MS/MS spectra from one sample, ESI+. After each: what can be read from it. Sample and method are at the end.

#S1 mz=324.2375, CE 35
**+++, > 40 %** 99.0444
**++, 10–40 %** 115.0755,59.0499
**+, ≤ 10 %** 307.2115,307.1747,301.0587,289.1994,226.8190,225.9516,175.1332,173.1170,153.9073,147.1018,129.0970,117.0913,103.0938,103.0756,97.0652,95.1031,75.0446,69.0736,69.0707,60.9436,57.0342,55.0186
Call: Likely formula C15H30O6 ([M+NH4]+, ion C15H34NO6+). (p = 0.92). Retention 1.4 min.
Assigned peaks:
- 117.0913: C6H13O2+
- 115.0755: C6H11O2+
- 103.0756: C5H11O2+
- 99.0444: C5H7O2+
- 97.0652: C6H9O+
- 59.0499: C3H7O+

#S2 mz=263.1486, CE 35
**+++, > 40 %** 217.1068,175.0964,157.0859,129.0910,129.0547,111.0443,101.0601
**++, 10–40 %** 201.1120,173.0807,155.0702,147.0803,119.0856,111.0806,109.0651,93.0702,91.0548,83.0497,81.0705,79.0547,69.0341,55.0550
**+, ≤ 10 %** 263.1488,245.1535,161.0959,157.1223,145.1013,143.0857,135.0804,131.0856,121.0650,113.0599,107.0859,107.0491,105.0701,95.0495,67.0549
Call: The ion is C12H23O6+. Class: Fatty Acyls. (p = 1.00). Retention 1.5 min.
Assigned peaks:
- 263.1488: C12H23O6+ (precursor)
- 217.1068: C10H17O5+ (C2H6O lost)
- 201.1120: C10H17O4+ (C2H6O2 lost)
- 175.0964: C8H15O4+ (C4H8O2 lost)
- 173.0807: C8H13O4+ (C4H10O2 lost)
- 161.0959: C11H13O+
- 157.0859: C8H13O3+
- 147.0803: C10H11O+
- 145.1013: C11H13+
- 143.0857: C11H11+
- 131.0856: C10H11+
- 129.0910: C7H13O2+
- 129.0547: C6H9O3+
- 121.0650: C8H9O+
- 119.0856: C9H11+
- 113.0599: C6H9O2+
- 111.0806: C7H11O+
- 111.0443: C6H7O2+
- 109.0651: C7H9O+
- 107.0859: C8H11+
- 107.0491: C7H7O+
- 105.0701: C8H9+
- 101.0601: C5H9O2+
- 95.0495: C6H7O+
- 93.0702: C7H9+
- 91.0548: C7H7+
- 83.0497: C5H7O+
- 81.0705: C6H9+
- 79.0547: C6H7+
- 69.0341: C4H5O+
- 67.0549: C5H7+
- 55.0550: C4H7+

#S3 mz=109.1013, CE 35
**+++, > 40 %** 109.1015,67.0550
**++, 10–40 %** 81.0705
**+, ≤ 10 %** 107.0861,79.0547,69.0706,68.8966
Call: The ion is C8H13+. Possibly formed in the source. (p = 1.00). Retention 2.0 min.
Assigned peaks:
- 109.1015: C8H13+ (precursor)
- 81.0705: C6H9+ (C2H4 lost)
- 79.0547: C6H7+ (C2H6 lost)
- 67.0550: C5H7+ (C3H6 lost)

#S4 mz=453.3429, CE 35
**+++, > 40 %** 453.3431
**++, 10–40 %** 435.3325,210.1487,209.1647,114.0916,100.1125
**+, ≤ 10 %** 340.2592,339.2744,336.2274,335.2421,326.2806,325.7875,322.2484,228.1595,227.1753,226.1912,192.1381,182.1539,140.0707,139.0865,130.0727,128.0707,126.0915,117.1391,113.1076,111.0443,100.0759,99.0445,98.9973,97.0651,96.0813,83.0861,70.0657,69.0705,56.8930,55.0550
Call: The ion is C24H45N4O4+. Class: Lactams. (p = 0.99). Retention 2.1 min.
Assigned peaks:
- 453.3431: C24H45N4O4+ (precursor)
- 435.3325: C24H43N4O3+ (H2O lost)
- 340.2592: C18H34N3O3+
- 326.2806: C18H36N3O2+
- 228.1595: C12H22NO3+
- 227.1753: C12H23N2O2+
- 226.1912: C12H24N3O+
- 210.1487: C12H20NO2+
- 209.1647: C12H21N2O+
- 182.1539: C11H20NO+
- 139.0865: C7H11N2O+
- 128.0707: C6H10NO2+
- 114.0916: C6H12NO+
- 113.1076: C6H13N2+
- 111.0443: C6H7O2+
- 100.1125: C6H14N+
- 99.0445: C5H7O2+
- 96.0813: C6H10N+
- 83.0861: C6H11+
- 69.0705: C5H9+

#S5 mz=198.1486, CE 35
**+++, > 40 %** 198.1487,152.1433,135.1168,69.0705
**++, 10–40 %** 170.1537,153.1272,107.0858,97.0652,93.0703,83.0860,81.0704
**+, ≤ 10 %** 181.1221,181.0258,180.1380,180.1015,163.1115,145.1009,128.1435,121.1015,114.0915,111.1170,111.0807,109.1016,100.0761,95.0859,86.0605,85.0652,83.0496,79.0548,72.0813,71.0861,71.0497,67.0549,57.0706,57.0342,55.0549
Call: The ion is C11H20NO2+. (p = 1.00). Retention 2.3 min.
Assigned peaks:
- 198.1487: C11H20NO2+ (precursor)
- 181.1221: C11H17O2+ (NH3 lost)
- 180.1380: C11H18NO+ (H2O lost)
- 170.1537: C10H20NO+ (CO lost)
- 163.1115: C11H15O+ (H2O + NH3 lost)
- 153.1272: C10H17O+ (CH3NO lost)
- 152.1433: C10H18N+ (CH2O2 lost)
- 145.1009: C11H13+ (2 H2O + NH3 lost)
- 135.1168: C10H15+ (CH5NO2 lost)
- 128.1435: C8H18N+ (C3H2O2 lost)
- 121.1015: C9H13+ (C2H7NO2 lost)
- 114.0915: C6H12NO+ (C5H8O lost)
- 111.1170: C8H15+ (C3H5NO2 lost)
- 111.0807: C7H11O+ (C4H9NO lost)
- 109.1016: C8H13+ (C3H7NO2 lost)
- 107.0858: C8H11+ (C3H9NO2 lost)
- 100.0761: C5H10NO+ (C6H10O lost)
- 97.0652: C6H9O+
- 95.0859: C7H11+
- 93.0703: C7H9+
- 86.0605: C4H8NO+
- 85.0652: C5H9O+
- 83.0860: C6H11+
- 83.0496: C5H7O+
- 81.0704: C6H9+
- 79.0548: C6H7+
- 72.0813: C4H10N+
- 71.0861: C5H11+
- 71.0497: C4H7O+
- 69.0705: C5H9+
- 67.0549: C5H7+
- 57.0706: C4H9+
- 57.0342: C3H5O+
- 55.0549: C4H7+

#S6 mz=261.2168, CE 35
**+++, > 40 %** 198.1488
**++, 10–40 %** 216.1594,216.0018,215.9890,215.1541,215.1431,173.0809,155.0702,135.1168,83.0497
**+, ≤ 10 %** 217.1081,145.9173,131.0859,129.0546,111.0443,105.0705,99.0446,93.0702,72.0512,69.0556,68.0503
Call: The ion is C13H29N2O3+. This ion alone may not settle the call. (p = 0.90). Retention 2.3 min.
Assigned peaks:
- 216.1594: C11H22NO3+ (C2H7N lost)
- 198.1488: C11H20NO2+ (C2H9NO lost)
- 135.1168: C10H15+
- 131.0859: C10H11+
- 129.0546: C6H9O3+
- 111.0443: C6H7O2+
- 105.0705: C8H9+
- 99.0446: C5H7O2+
- 93.0702: C7H9+
- 83.0497: C5H7O+
- 68.0503: C4H6N+

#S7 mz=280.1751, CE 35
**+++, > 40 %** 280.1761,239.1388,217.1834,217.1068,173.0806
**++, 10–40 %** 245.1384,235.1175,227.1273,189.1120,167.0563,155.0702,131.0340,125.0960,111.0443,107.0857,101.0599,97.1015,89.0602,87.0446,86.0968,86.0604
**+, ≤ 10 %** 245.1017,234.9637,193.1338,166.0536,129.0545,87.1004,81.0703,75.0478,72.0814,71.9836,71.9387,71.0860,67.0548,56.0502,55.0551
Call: Likely formula C12H22O6 ([M+NH4]+, ion C12H26NO6+). (p = 0.93). Retention 2.4 min.
Assigned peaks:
- 280.1761: C12H26NO6+ (precursor)
- 245.1384: C12H21O5+ (H2O + NH3 lost)
- 235.1175: C10H19O6+ (C2H7N lost)
- 227.1273: C12H19O4+ (2 H2O + NH3 lost)
- 217.1068: C10H17O5+ (C2H9NO lost)
- 189.1120: C9H17O4+ (C3H9NO2 lost)
- 167.0563: C5H11O6+
- 131.0340: C5H7O4+
- 129.0545: C6H9O3+
- 125.0960: C8H13O+
- 111.0443: C6H7O2+
- 107.0857: C8H11+
- 101.0599: C5H9O2+
- 97.1015: C7H13+
- 89.0602: C4H9O2+
- 87.0446: C4H7O2+
- 81.0703: C6H9+
- 71.0860: C5H11+
- 67.0548: C5H7+
- 55.0551: C4H7+

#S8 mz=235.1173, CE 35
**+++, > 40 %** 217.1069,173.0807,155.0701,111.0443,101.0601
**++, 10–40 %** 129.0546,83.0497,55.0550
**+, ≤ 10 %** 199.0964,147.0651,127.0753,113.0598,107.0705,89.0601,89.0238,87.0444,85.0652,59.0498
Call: The ion is C10H19O6+. Class: Hydroxy acids and derivatives. (p = 1.00). Retention 2.4 min.
Assigned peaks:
- 217.1069: C10H17O5+ (H2O lost)
- 199.0964: C10H15O4+ (2 H2O lost)
- 173.0807: C8H13O4+ (C2H6O2 lost)
- 155.0701: C8H11O3+ (C2H8O3 lost)
- 147.0651: C6H11O4+ (C4H8O2 lost)
- 129.0546: C6H9O3+
- 111.0443: C6H7O2+
- 107.0705: C4H11O3+
- 101.0601: C5H9O2+
- 89.0601: C4H9O2+
- 83.0497: C5H7O+
- 55.0550: C4H7+

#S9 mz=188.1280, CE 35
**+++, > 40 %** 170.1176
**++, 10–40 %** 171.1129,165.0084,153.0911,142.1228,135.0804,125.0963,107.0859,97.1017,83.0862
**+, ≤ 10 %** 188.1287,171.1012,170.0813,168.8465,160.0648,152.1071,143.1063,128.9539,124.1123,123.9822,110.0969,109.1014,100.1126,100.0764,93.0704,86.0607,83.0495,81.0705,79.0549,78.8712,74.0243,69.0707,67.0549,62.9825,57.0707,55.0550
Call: The ion is C9H18NO3+. Class: Fatty Acyls. (p = 1.00). Retention 2.5 min.
Assigned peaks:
- 188.1287: C9H18NO3+ (precursor)
- 170.1176: C9H16NO2+ (H2O lost)
- 153.0911: C9H13O2+ (H2O + NH3 lost)
- 152.1071: C9H14NO+ (2 H2O lost)
- 142.1228: C8H16NO+ (CH2O2 lost)
- 135.0804: C9H11O+ (2 H2O + NH3 lost)
- 125.0963: C8H13O+ (CH5NO2 lost)
- 124.1123: C8H14N+ (CH2O2 + H2O lost)
- 107.0859: C8H11+ (CH7NO3 lost)
- 97.1017: C7H13+ (C2H5NO3 lost)
- 93.0704: C7H9+ (C2H9NO3 lost)
- 83.0862: C6H11+
- 79.0549: C6H7+
- 67.0549: C5H7+
- 55.0550: C4H7+

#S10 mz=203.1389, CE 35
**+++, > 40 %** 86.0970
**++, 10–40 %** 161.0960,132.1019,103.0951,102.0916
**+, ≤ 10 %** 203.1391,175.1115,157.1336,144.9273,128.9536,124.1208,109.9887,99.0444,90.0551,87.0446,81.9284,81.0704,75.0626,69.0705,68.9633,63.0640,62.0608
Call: Likely formula C9H18N2O3 ([M+H]+, ion C9H19N2O3+). Class: Carboxylic acids and derivatives. (p = 0.94). Retention 2.7 min.
Assigned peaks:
- 203.1391: C9H19N2O3+ (precursor)
- 157.1336: C8H17N2O+ (CH2O2 lost)
- 132.1019: C6H14NO2+ (C3H5NO lost)
- 102.0916: C5H12NO+
- 86.0970: C5H12N+
- 62.0608: C2H8NO+
Ranked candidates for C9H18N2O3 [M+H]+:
- 11% Ala-Ile, CCC(C)C(NC(=O)C(C)N)C(=O)O
- 4% Ala-Leu, CC(C)CC(NC(=O)C(C)N)C(=O)O
- 85% none of these

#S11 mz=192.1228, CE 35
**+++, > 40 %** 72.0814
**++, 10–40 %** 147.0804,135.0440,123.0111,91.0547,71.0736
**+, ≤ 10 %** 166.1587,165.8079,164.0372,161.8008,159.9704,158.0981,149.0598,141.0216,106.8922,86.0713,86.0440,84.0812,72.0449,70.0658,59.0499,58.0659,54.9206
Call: The ion is C8H18NO4+. (p = 0.97). Retention 3.8 min.
Assigned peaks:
- 91.0547: C7H7+
- 72.0814: C4H10N+
- 58.0659: C3H8N+

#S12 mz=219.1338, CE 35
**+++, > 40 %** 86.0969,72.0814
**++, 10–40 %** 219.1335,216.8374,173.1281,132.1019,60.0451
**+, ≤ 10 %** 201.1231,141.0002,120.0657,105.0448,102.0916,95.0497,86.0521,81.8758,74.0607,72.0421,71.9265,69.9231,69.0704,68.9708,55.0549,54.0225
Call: Likely formula C9H18N2O4 ([M+H]+, ion C9H19N2O4+). Class: Carboxylic acids and derivatives. (p = 0.98). Retention 4.1 min.
Assigned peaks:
- 219.1335: C9H19N2O4+ (precursor)
- 201.1231: C9H17N2O3+ (H2O lost)
- 173.1281: C8H17N2O2+ (CH2O2 lost)
- 132.1019: C6H14NO2+ (C3H5NO2 lost)
- 95.0497: C6H7O+
- 86.0969: C5H12N+
- 74.0607: C3H8NO+
- 72.0814: C4H10N+
- 60.0451: C2H6NO+

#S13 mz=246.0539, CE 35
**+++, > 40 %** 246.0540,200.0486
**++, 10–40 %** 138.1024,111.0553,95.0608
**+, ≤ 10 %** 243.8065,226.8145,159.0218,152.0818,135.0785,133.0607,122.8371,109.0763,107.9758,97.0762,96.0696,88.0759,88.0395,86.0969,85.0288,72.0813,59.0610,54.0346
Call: Tentative composition C8H12N3O4S+. (p = 0.51). Retention 4.2 min.
Assigned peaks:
- 246.0540: C8H12N3O4S+ (precursor)
- 200.0486: C7H10N3O2S+ (CH2O2 lost)
- 159.0218: C5H7N2O2S+ (C3H5NO2 lost)
- 152.0818: C7H10N3O+ (CH2O3S lost)
- 138.1024: C7H12N3+
- 133.0607: C4H9N2O3+
- 111.0553: C5H7N2O+
- 109.0763: C6H9N2+
- 107.9758: CH2NO3S+
- 97.0762: C5H9N2+
- 95.0608: C5H7N2+
- 88.0759: C4H10NO+
- 88.0395: C3H6NO2+
- 86.0969: C5H12N+
- 85.0288: C4H5O2+
- 72.0813: C4H10N+
- 59.0610: C2H7N2+
- 54.0346: C3H4N+

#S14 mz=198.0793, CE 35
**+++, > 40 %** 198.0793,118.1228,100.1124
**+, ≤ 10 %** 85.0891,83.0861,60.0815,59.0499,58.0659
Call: Tentative composition C6H16NO4S+. Class: Organic sulfuric acids and derivatives. (p = 0.83). Retention 5.2 min.
Assigned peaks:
- 198.0793: C6H16NO4S+ (precursor)
- 118.1228: C6H16NO+ (SO3 lost)
- 100.1124: C6H14N+ (H2O4S lost)
- 60.0815: C3H10N+

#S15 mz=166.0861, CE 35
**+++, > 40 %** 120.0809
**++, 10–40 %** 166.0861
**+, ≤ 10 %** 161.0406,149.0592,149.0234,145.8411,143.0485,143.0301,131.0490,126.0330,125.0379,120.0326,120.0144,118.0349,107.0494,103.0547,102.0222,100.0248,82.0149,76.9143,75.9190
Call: Likely formula C9H11NO2 ([M+H]+, ion C9H12NO2+). (p = 1.00). Retention 5.2 min.
Assigned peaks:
- 166.0861: C9H12NO2+ (precursor)
- 120.0809: C8H10N+ (CH2O2 lost)
- 107.0494: C7H7O+ (C2H5NO lost)

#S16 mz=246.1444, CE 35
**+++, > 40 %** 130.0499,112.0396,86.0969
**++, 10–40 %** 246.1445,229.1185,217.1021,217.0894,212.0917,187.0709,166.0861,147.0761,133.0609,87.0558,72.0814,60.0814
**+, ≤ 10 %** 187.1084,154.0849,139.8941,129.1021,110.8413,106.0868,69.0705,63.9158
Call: Likely formula C10H19N3O4 ([M+H]+, ion C10H20N3O4+). Class: Carboxylic acids and derivatives. (p = 0.94). Retention 5.5 min.
Assigned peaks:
- 246.1445: C10H20N3O4+ (precursor)
- 229.1185: C10H17N2O4+ (NH3 lost)
- 187.1084: C8H15N2O3+ (C2H5NO lost)
- 187.0709: C7H11N2O4+ (C3H9N lost)
- 166.0861: C9H12NO2+ (CH8N2O2 lost)
- 147.0761: C5H11N2O3+ (C5H9NO lost)
- 133.0609: C4H9N2O3+
- 130.0499: C5H8NO3+
- 129.1021: C6H13N2O+
- 112.0396: C5H6NO2+
- 106.0868: C4H12NO2+
- 87.0558: C3H7N2O+
- 86.0969: C5H12N+
- 72.0814: C4H10N+
- 69.0705: C5H9+
- 60.0814: C3H10N+

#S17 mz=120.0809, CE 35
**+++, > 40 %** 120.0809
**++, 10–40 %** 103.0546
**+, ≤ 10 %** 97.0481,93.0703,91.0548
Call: The ion is C8H10N+. (p = 1.00). Retention 6.2 min.
Assigned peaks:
- 120.0809: C8H10N+ (precursor)
- 103.0546: C8H7+ (NH3 lost)
- 93.0703: C7H9+ (HCN lost)
- 91.0548: C7H7+ (CH3N lost)

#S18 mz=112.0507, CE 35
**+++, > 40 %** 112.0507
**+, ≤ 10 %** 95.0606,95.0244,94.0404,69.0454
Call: The ion is C4H6N3O+. Class: Diazines. Possibly formed in the source. (p = 1.00). Retention 7.2 min.
Assigned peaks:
- 112.0507: C4H6N3O+ (precursor)
- 95.0244: C4H3N2O+ (NH3 lost)
- 94.0404: C4H4N3+ (H2O lost)
- 69.0454: C3H5N2+ (HNCO lost)

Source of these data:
MS platform: Q Exactive
This injection: material: marine particulate matter on filter; method: HILIC positive mode DDA; time: 48 hours; dose: 90 nM; latitude and longitude as deposited: 48.15 N, 123.01 W; treatment: 13C7,15N-labelled homarine; setting: Puget Sound seawater, 8 m depth, summer
Data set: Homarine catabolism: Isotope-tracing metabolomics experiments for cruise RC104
